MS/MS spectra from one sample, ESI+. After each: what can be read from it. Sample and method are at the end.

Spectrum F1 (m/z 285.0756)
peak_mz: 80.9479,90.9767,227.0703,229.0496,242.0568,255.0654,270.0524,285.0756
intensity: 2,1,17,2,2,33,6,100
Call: C16H13O5+; most likely C16H12O5 as [M+H]+. No structure assigned. RT = 893 s.
Assigned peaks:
- m/z 227.0703 C14H11O3+ loss of C2H2O2
- m/z 229.0496 C13H9O4+ loss of C3H4O
- m/z 255.0654 C15H11O4+ loss of CH2O
- m/z 270.0524 C15H10O5+•
- m/z 285.0756 C16H13O5+ (precursor)
Candidates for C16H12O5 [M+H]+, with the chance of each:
- Cicerfuran, COc1cc2c(cc1-c1cc3ccc(O)cc3o1)OCO2, p=17%
- COc1c2c(cc(O)c1-c1cc3ccccc3o1)OCO2, p=14%
- COc1cc2c(cc1C#Cc1ccc(O)cc1O)OCO2, p=9%
- 4-(1-benzofuran-2-yl)-7-methoxy-1,3-benzodioxol-5-ol, COc1cc(O)c(-c2cc3ccccc3o2)c2c1OCO2, p=6%
- not listed, p=54%

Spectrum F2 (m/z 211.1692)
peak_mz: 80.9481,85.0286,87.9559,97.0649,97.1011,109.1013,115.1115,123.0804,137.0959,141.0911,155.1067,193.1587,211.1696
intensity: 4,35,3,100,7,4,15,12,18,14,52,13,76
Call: Ion formula C13H23O2+; adduct and structure open. RT = 901 s.
Assigned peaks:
- m/z 85.0286 C4H5O2+ loss of C9H18
- m/z 97.0649 C6H9O+ loss of C7H14O
- m/z 97.1011 C7H13+ loss of C6H10O2
- m/z 115.1115 C7H15O+ loss of C6H8O
- m/z 123.0804 C8H11O+ loss of C5H12O
- m/z 137.0959 C9H13O+ loss of C4H10O
- m/z 141.0911 C8H13O2+ loss of C5H10
- m/z 155.1067 C9H15O2+ loss of C4H8
- m/z 193.1587 C13H21O+ loss of H2O
- m/z 211.1696 C13H23O2+ (precursor)

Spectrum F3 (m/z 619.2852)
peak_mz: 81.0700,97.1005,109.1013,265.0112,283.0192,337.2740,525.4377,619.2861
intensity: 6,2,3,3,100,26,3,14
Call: Lipid LPI 18:2 (C27H49O12P, [M+Na]+); chains and positions are not fixed. RT = 918 s.
Assigned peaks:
- m/z 81.0700 C6H9+
- m/z 283.0192 C6H13NaO9P+
- m/z 337.2740 C21H37O3+
- m/z 619.2861 C27H49NaO12P+ (precursor)

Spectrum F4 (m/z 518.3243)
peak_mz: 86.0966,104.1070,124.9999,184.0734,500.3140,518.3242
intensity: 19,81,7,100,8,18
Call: Level 3: LPC 18:3 | C26H48NO7P | [M+H]+. The chain is known only by its carbons and double bonds. RT = 923 s.
Assigned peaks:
- m/z 86.0966 C5H12N+
- m/z 104.1070 C5H14NO+
- m/z 124.9999 C2H6O4P+
- m/z 184.0734 C5H15NO4P+
- m/z 500.3140 C26H47NO6P+ loss of H2O
- m/z 518.3242 C26H49NO7P+ (precursor)

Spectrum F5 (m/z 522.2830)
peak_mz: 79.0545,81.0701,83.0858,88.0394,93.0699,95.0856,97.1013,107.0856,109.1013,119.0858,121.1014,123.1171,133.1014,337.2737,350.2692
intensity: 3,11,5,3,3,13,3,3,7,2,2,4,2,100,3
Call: Ion formula C24H45NO9P+; adduct and structure open. Likely class: Glycerophospholipids. RT = 929 s.
Assigned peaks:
- m/z 81.0701 C6H9+
- m/z 83.0858 C6H11+
- m/z 95.0856 C7H11+
- m/z 109.1013 C8H13+
- m/z 337.2737 C21H37O3+ loss of C3H8NO6P

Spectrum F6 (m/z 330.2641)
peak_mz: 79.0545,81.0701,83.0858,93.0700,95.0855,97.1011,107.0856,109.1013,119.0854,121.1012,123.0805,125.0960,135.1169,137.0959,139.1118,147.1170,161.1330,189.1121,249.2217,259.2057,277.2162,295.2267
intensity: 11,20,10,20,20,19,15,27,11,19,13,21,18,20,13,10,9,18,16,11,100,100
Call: C18H36NO4+; most likely C18H32O4 as [M+NH4]+. No structure assigned. RT = 941 s.
Assigned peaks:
- m/z 79.0545 C6H7+
- m/z 81.0701 C6H9+
- m/z 83.0858 C6H11+
- m/z 93.0700 C7H9+
- m/z 95.0855 C7H11+
- m/z 97.1011 C7H13+
- m/z 107.0856 C8H11+
- m/z 109.1013 C8H13+
- m/z 119.0854 C9H11+
- m/z 121.1012 C9H13+
- m/z 123.0805 C8H11O+
- m/z 125.0960 C8H13O+
- m/z 135.1169 C10H15+ loss of C8H21NO4
- m/z 137.0959 C9H13O+ loss of C9H23NO3
- m/z 139.1118 C9H15O+ loss of C9H21NO3
- m/z 147.1170 C11H15+ loss of C7H21NO4
- m/z 161.1330 C12H17+ loss of C6H19NO4
- m/z 189.1121 C9H17O4+ loss of C9H19N
- m/z 249.2217 C17H29O+ loss of CH7NO3
- m/z 259.2057 C18H27O+ loss of H9NO3
- m/z 277.2162 C18H29O2+ loss of 2 H2O + NH3
- m/z 295.2267 C18H31O3+ loss of H2O + NH3

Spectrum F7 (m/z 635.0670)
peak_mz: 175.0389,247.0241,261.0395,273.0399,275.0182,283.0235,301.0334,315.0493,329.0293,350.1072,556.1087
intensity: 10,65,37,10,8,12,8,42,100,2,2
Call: Best ion formula, uncertain: C30H19O16+. RT = 943 s.
Assigned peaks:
- m/z 175.0389 C10H7O3+
- m/z 247.0241 C12H7O6+
- m/z 261.0395 C13H9O6+
- m/z 273.0399 C14H9O6+
- m/z 275.0182 C13H7O7+
- m/z 301.0334 C15H9O7+
- m/z 315.0493 C16H11O7+
- m/z 329.0293 C16H9O8+

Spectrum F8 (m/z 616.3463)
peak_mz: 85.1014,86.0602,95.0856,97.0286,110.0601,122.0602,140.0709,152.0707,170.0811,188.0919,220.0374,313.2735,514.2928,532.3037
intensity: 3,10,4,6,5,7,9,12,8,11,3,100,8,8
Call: C27H55NO12P+; most likely C27H54NO12P as [M+H]+. No structure assigned. Likely class: Glycerophospholipids. RT = 949 s.
Assigned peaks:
- m/z 86.0602 C4H8NO+
- m/z 95.0856 C7H11+
- m/z 97.0286 C5H5O2+
- m/z 110.0601 C6H8NO+
- m/z 122.0602 C7H8NO+
- m/z 140.0709 C7H10NO2+
- m/z 152.0707 C8H10NO2+
- m/z 170.0811 C8H12NO3+
- m/z 188.0919 C8H14NO4+
- m/z 313.2735 C19H37O3+
- m/z 514.2928 C26H45NO7P+ loss of CH10O5
- m/z 532.3037 C26H47NO8P+ loss of CH8O4

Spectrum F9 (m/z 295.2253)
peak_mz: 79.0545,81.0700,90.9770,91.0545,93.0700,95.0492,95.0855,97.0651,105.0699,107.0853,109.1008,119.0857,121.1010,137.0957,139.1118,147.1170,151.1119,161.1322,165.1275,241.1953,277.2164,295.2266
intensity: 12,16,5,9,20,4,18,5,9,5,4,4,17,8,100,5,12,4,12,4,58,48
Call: Ion formula C18H31O3+; adduct and structure open. RT = 955 s.
Assigned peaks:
- m/z 79.0545 C6H7+
- m/z 81.0700 C6H9+
- m/z 91.0545 C7H7+
- m/z 93.0700 C7H9+
- m/z 95.0492 C6H7O+
- m/z 95.0855 C7H11+
- m/z 97.0651 C6H9O+ loss of C12H22O2
- m/z 105.0699 C8H9+ loss of C10H22O3
- m/z 107.0853 C8H11+ loss of C10H20O3
- m/z 119.0857 C9H11+ loss of C9H20O3
- m/z 121.1010 C9H13+ loss of C9H18O3
- m/z 137.0957 C9H13O+ loss of C9H18O2
- m/z 139.1118 C9H15O+ loss of C9H16O2
- m/z 147.1170 C11H15+ loss of C7H16O3
- m/z 151.1119 C10H15O+ loss of C8H16O2
- m/z 161.1322 C12H17+ loss of C6H14O3
- m/z 165.1275 C11H17O+ loss of C7H14O2
- m/z 277.2164 C18H29O2+ loss of H2O
- m/z 295.2266 C18H31O3+ (precursor)

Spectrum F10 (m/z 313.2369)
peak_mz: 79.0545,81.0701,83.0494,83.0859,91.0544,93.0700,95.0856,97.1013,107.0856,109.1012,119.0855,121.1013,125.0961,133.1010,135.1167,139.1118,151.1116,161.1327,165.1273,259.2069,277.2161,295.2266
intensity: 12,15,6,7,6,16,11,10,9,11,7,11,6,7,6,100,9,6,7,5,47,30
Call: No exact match. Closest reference: FA 18:2;O3 ([M+H-H2O]+ 311.2217), shifted by +2.0157 (+H2). That gives C18H33O4+. The formula is firmer than the structure. RT = 955 s.
Assigned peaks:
- m/z 79.0545 C6H7+
- m/z 81.0701 C6H9+
- m/z 83.0494 C5H7O+
- m/z 83.0859 C6H11+
- m/z 91.0544 C7H7+
- m/z 93.0700 C7H9+
- m/z 95.0856 C7H11+
- m/z 97.1013 C7H13+
- m/z 107.0856 C8H11+
- m/z 109.1012 C8H13+
- m/z 119.0855 C9H11+ loss of C9H22O4
- m/z 121.1013 C9H13+ loss of C9H20O4
- m/z 125.0961 C8H13O+ loss of C10H20O3
- m/z 133.1010 C10H13+ loss of C8H20O4
- m/z 135.1167 C10H15+ loss of C8H18O4
- m/z 139.1118 C9H15O+ loss of C9H18O3
- m/z 151.1116 C10H15O+ loss of C8H18O3
- m/z 161.1327 C12H17+ loss of C6H16O4
- m/z 165.1273 C11H17O+ loss of C7H16O3
- m/z 259.2069 C18H27O+ loss of 3 H2O
- m/z 277.2161 C18H29O2+ loss of 2 H2O
- m/z 295.2266 C18H31O3+ loss of H2O

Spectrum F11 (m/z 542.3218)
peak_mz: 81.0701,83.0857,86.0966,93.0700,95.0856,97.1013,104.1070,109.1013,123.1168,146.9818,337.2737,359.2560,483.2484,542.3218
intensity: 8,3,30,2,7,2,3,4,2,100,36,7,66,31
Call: Ion formula C26H50NNaO7P+; adduct and structure open. Likely class: Glycerophospholipids. RT = 956 s.
Assigned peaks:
- m/z 81.0701 C6H9+
- m/z 86.0966 C5H12N+
- m/z 95.0856 C7H11+
- m/z 146.9818 C2H5NaO4P+
- m/z 337.2737 C21H37O3+
- m/z 359.2560 C21H36NaO3+ loss of C5H14NO4P
- m/z 483.2484 C23H41NaO7P+ loss of C3H9N
- m/z 542.3218 C26H50NNaO7P+ (precursor)

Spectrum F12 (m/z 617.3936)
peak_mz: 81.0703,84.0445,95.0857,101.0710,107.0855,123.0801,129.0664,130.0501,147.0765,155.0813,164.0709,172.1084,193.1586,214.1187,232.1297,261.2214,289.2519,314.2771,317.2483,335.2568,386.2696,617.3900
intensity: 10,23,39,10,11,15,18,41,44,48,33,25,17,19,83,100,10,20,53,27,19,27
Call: C33H53N4O7+; most likely C33H52N4O7 as [M+H]+. No structure assigned. RT = 959 s.
Assigned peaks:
- m/z 81.0703 C6H9+
- m/z 84.0445 C4H6NO+
- m/z 95.0857 C7H11+
- m/z 101.0710 C4H9N2O+
- m/z 107.0855 C8H11+
- m/z 123.0801 C8H11O+
- m/z 129.0664 C5H9N2O2+
- m/z 130.0501 C5H8NO3+
- m/z 147.0765 C5H11N2O3+
- m/z 155.0813 C7H11N2O2+
- m/z 164.0709 C9H10NO2+
- m/z 172.1084 C7H14N3O2+
- m/z 193.1586 C13H21O+
- m/z 214.1187 C9H16N3O3+
- m/z 232.1297 C9H18N3O4+
- m/z 261.2214 C18H29O+
- m/z 289.2519 C20H33O+
- m/z 317.2483 C21H33O2+
- m/z 386.2696 C24H36NO3+
- m/z 617.3900 C33H53N4O7+ (precursor)

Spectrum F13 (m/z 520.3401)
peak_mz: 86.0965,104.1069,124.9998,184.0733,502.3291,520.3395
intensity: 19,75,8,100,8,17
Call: Lipid: LPC 18:2 (C26H50NO7P, [M+H]+). Double-bond position and branching are not determined. RT = 963 s.
Assigned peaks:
- m/z 86.0965 C5H12N+
- m/z 104.1069 C5H14NO+
- m/z 124.9998 C2H6O4P+
- m/z 184.0733 C5H15NO4P+
- m/z 502.3291 C26H49NO6P+ loss of H2O
- m/z 520.3395 C26H51NO7P+ (precursor)

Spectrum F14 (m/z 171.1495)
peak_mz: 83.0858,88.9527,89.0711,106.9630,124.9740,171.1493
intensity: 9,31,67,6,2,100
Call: C9H19N2O+; most likely C9H18N2O as [M+H]+. No structure assigned. RT = 976 s.
Assigned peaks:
- m/z 83.0858 C6H11+ loss of C3H8N2O
- m/z 89.0711 C3H9N2O+ loss of C6H10
- m/z 171.1493 C9H19N2O+ (precursor)
Candidates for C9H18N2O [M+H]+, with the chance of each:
- 3-Cyclohexyl-1,1-dimethylurea, CN(C)C(=O)NC1CCCCC1, p=6%
- N-ethyl-4,4,6-trimethyl-1,3-oxazinan-2-imine, CCN=C1NC(C)(C)CC(C)O1, p=4%
- not listed, p=90%

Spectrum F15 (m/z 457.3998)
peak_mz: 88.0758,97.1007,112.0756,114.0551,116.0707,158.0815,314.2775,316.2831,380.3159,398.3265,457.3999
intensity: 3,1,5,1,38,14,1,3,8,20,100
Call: Ion formula C26H53N2O4+; adduct and structure open. RT = 976 s.
Assigned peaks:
- m/z 88.0758 C4H10NO+
- m/z 112.0756 C6H10NO+
- m/z 116.0707 C5H10NO2+
- m/z 158.0815 C7H12NO3+
- m/z 380.3159 C23H42NO3+ loss of C3H11NO
- m/z 398.3265 C23H44NO4+ loss of C3H9N
- m/z 457.3999 C26H53N2O4+ (precursor)

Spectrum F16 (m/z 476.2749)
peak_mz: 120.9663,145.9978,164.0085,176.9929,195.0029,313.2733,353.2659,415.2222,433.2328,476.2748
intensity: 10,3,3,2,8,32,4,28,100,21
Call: [M+Na]+ of LPE 16:0, C21H44NO7P; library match, given at the level the spectrum supports. Belongs to lysophosphatidylethanolamine. RT = 976 s.
Assigned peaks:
- m/z 145.9978 C2H6NNaO3P+
- m/z 164.0085 C2H8NNaO4P+
- m/z 176.9929 C3H7NaO5P+
- m/z 195.0029 C3H9NaO6P+
- m/z 313.2733 C19H37O3+ loss of C2H7NNaO4P
- m/z 353.2659 C19H38NaO4+ loss of C2H6NO3P
- m/z 415.2222 C19H37NaO6P+ loss of C2H7NO
- m/z 433.2328 C19H39NaO7P+ loss of C2H5N
- m/z 476.2748 C21H44NNaO7P+ (precursor)

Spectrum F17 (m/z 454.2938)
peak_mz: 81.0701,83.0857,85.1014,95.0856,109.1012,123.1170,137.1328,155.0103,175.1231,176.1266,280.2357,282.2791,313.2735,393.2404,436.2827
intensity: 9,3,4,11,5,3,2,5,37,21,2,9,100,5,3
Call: [M+H]+ of LPE 16:0, C21H44NO7P (rule-based lipid annotation). RT = 978 s.
Assigned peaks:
- m/z 81.0701 C6H9+
- m/z 95.0856 C7H11+
- m/z 109.1012 C8H13+
- m/z 155.0103 C3H8O5P+
- m/z 282.2791 C18H36NO+ loss of C3H9O6P
- m/z 313.2735 C19H37O3+ loss of C2H8NO4P
- m/z 393.2404 C19H38O6P+ loss of C2H7NO

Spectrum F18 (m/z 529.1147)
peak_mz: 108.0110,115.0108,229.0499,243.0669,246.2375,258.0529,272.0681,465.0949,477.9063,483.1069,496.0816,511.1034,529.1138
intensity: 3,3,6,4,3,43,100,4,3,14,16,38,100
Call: C29H21O10+; most likely C29H20O10 as [M+H]+. No structure assigned. Likely class: Naphthopyrans. RT = 984 s.
Assigned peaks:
- m/z 229.0499 C13H9O4+
- m/z 258.0529 C14H10O5+•
- m/z 272.0681 C15H12O5+•
- m/z 465.0949 C28H17O7+ loss of CH2O2 + H2O
- m/z 483.1069 C28H19O8+ loss of CH2O2
- m/z 496.0816 C28H16O9+•
- m/z 511.1034 C29H19O9+ loss of H2O
- m/z 529.1138 C29H21O10+ (precursor)
Candidates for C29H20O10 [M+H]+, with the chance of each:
- Ustilaginoidin P, Cc1cc(O)c2c(O)c3c(O)cc(=O)c(-c4c(=O)cc(O)c5c(O)c6c(O)c(C)c(C)oc6cc45)c3cc2o1, p=12%
- not listed, p=88%

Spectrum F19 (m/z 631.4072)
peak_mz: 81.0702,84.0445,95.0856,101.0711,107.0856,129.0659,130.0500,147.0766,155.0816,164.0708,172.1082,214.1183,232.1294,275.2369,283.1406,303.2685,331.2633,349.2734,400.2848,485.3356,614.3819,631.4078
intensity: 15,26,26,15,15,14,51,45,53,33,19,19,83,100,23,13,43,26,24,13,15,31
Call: C34H55N4O7+; most likely C34H54N4O7 as [M+H]+. No structure assigned. RT = 985 s.
Assigned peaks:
- m/z 81.0702 C6H9+
- m/z 84.0445 C4H6NO+
- m/z 95.0856 C7H11+
- m/z 101.0711 C4H9N2O+
- m/z 107.0856 C8H11+
- m/z 129.0659 C5H9N2O2+
- m/z 130.0500 C5H8NO3+
- m/z 147.0766 C5H11N2O3+
- m/z 155.0816 C7H11N2O2+
- m/z 164.0708 C9H10NO2+
- m/z 172.1082 C7H14N3O2+
- m/z 214.1183 C9H16N3O3+
- m/z 232.1294 C9H18N3O4+
- m/z 275.2369 C19H31O+
- m/z 283.1406 C12H19N4O4+
- m/z 303.2685 C21H35O+
- m/z 331.2633 C22H35O2+
- m/z 349.2734 C22H37O3+
- m/z 400.2848 C25H38NO3+
- m/z 614.3819 C34H52N3O7+ loss of NH3
- m/z 631.4078 C34H55N4O7+ (precursor)
Candidates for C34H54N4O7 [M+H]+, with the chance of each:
- C=C1NC(=O)C(C)C(CCC(C)C(=O)C=CC(C)=CCCC(C)CCCC)OC(=O)C(CCC(N)=O)NC(=O)C(C)CNC1=O (in silico), p=13%
- not listed, p=87%

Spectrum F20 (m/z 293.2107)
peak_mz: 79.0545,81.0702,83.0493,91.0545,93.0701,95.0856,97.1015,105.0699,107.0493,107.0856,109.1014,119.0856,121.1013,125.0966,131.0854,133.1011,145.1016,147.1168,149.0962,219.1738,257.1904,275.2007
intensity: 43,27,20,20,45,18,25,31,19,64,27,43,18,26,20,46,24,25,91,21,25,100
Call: Ion formula C18H29O3+; adduct and structure open. Likely class: Fatty Acyls. RT = 987 s.
Assigned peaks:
- m/z 79.0545 C6H7+
- m/z 81.0702 C6H9+
- m/z 83.0493 C5H7O+
- m/z 91.0545 C7H7+
- m/z 93.0701 C7H9+
- m/z 95.0856 C7H11+ loss of C11H18O3
- m/z 97.1015 C7H13+ loss of C11H16O3
- m/z 105.0699 C8H9+ loss of C10H20O3
- m/z 107.0493 C7H7O+ loss of C11H22O2
- m/z 107.0856 C8H11+ loss of C10H18O3
- m/z 109.1014 C8H13+ loss of C10H16O3
- m/z 119.0856 C9H11+ loss of C9H18O3
- m/z 121.1013 C9H13+ loss of C9H16O3
- m/z 125.0966 C8H13O+ loss of C10H16O2
- m/z 131.0854 C10H11+ loss of C8H18O3
- m/z 133.1011 C10H13+ loss of C8H16O3
- m/z 145.1016 C11H13+ loss of C7H16O3
- m/z 147.1168 C11H15+ loss of C7H14O3
- m/z 149.0962 C10H13O+ loss of C8H16O2
- m/z 219.1738 C15H23O+ loss of C3H6O2
- m/z 257.1904 C18H25O+ loss of 2 H2O
- m/z 275.2007 C18H27O2+ loss of H2O

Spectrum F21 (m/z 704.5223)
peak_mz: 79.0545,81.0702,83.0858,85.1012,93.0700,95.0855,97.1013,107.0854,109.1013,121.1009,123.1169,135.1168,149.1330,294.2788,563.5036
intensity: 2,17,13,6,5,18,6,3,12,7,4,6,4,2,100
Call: [M+H]+ of PE 33:1, C38H74NO8P (rule-based lipid annotation). RT = 988 s.
Assigned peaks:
- m/z 81.0702 C6H9+
- m/z 83.0858 C6H11+
- m/z 85.1012 C6H13+
- m/z 93.0700 C7H9+
- m/z 95.0855 C7H11+
- m/z 97.1013 C7H13+
- m/z 109.1013 C8H13+
- m/z 121.1009 C9H13+
- m/z 123.1169 C9H15+
- m/z 135.1168 C10H15+
- m/z 563.5036 C36H67O4+ loss of C2H8NO4P

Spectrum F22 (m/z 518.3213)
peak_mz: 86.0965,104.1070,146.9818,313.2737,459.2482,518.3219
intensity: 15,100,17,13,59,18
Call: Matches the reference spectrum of LPC 16:0: C24H50NO7P, ion [M+Na]+. Compound class: lysophosphatidylcholine. RT = 990 s.
Assigned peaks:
- m/z 86.0965 C5H12N+
- m/z 104.1070 C5H14NO+
- m/z 146.9818 C2H5NaO4P+
- m/z 313.2737 C19H37O3+
- m/z 459.2482 C21H41NaO7P+ loss of C3H9N
- m/z 518.3219 C24H50NNaO7P+ (precursor)

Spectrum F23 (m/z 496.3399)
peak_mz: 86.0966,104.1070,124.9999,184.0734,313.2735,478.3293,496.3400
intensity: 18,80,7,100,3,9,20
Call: LPC 16:0, C24H50NO7P, [M+H]+; lysophosphatidylcholine by its class-specific fragments. RT = 990 s.
Assigned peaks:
- m/z 86.0966 C5H12N+
- m/z 104.1070 C5H14NO+
- m/z 124.9999 C2H6O4P+
- m/z 184.0734 C5H15NO4P+
- m/z 478.3293 C24H49NO6P+ loss of H2O
- m/z 496.3400 C24H51NO7P+ (precursor)

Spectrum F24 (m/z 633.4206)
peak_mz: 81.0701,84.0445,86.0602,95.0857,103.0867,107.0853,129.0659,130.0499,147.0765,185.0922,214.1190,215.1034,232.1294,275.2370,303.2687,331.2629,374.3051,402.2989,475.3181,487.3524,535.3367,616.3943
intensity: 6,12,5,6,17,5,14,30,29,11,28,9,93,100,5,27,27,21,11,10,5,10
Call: C34H57N4O7+; most likely C34H56N4O7 as [M+H]+. No structure assigned. Likely class: Peptidomimetics. RT = 992 s.
Assigned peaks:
- m/z 81.0701 C6H9+
- m/z 84.0445 C4H6NO+
- m/z 86.0602 C4H8NO+
- m/z 95.0857 C7H11+
- m/z 103.0867 C4H11N2O+
- m/z 107.0853 C8H11+
- m/z 129.0659 C5H9N2O2+
- m/z 130.0499 C5H8NO3+
- m/z 147.0765 C5H11N2O3+
- m/z 185.0922 C8H13N2O3+
- m/z 214.1190 C9H16N3O3+
- m/z 215.1034 C9H15N2O4+
- m/z 232.1294 C9H18N3O4+
- m/z 275.2370 C19H31O+
- m/z 303.2687 C21H35O+
- m/z 331.2629 C22H35O2+
- m/z 374.3051 C24H40NO2+
- m/z 475.3181 C27H43N2O5+ loss of C7H14N2O2
- m/z 487.3524 C29H47N2O4+ loss of C5H10N2O3
- m/z 535.3367 C29H47N2O7+ loss of C5H10N2
- m/z 616.3943 C34H54N3O7+ loss of NH3

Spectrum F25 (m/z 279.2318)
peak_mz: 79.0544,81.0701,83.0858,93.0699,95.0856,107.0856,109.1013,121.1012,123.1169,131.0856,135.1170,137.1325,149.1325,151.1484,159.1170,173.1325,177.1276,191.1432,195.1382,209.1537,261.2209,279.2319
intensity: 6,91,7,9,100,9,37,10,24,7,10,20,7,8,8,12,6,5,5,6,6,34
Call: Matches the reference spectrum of FA 18:3: C18H30O2, ion [M+H]+. (fatty acid). RT = 995 s.
Assigned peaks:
- m/z 79.0544 C6H7+
- m/z 81.0701 C6H9+ loss of C12H22O2
- m/z 83.0858 C6H11+ loss of C12H20O2
- m/z 93.0699 C7H9+ loss of C11H22O2
- m/z 95.0856 C7H11+ loss of C11H20O2
- m/z 107.0856 C8H11+ loss of C10H20O2
- m/z 109.1013 C8H13+ loss of C10H18O2
- m/z 121.1012 C9H13+ loss of C9H18O2
- m/z 123.1169 C9H15+ loss of C9H16O2
- m/z 131.0856 C10H11+ loss of C8H20O2
- m/z 135.1170 C10H15+ loss of C8H16O2
- m/z 137.1325 C10H17+ loss of C8H14O2
- m/z 149.1325 C11H17+ loss of C7H14O2
- m/z 151.1484 C11H19+ loss of C7H12O2
- m/z 177.1276 C12H17O+ loss of C6H14O
- m/z 191.1432 C13H19O+ loss of C5H12O
- m/z 195.1382 C12H19O2+ loss of C6H12
- m/z 209.1537 C13H21O2+ loss of C5H10
- m/z 261.2209 C18H29O+ loss of H2O
- m/z 279.2319 C18H31O2+ (precursor)

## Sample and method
Organism or sample type: Fusarium culmorum
Acquired on: Q-Exactive
Preparation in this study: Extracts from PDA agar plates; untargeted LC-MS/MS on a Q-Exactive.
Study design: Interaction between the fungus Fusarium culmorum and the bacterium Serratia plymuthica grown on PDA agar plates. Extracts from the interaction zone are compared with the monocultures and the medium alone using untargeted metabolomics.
Medium: PDA agar
Treatment: monoculture
Data set: Fusarium - Serratia Interaction
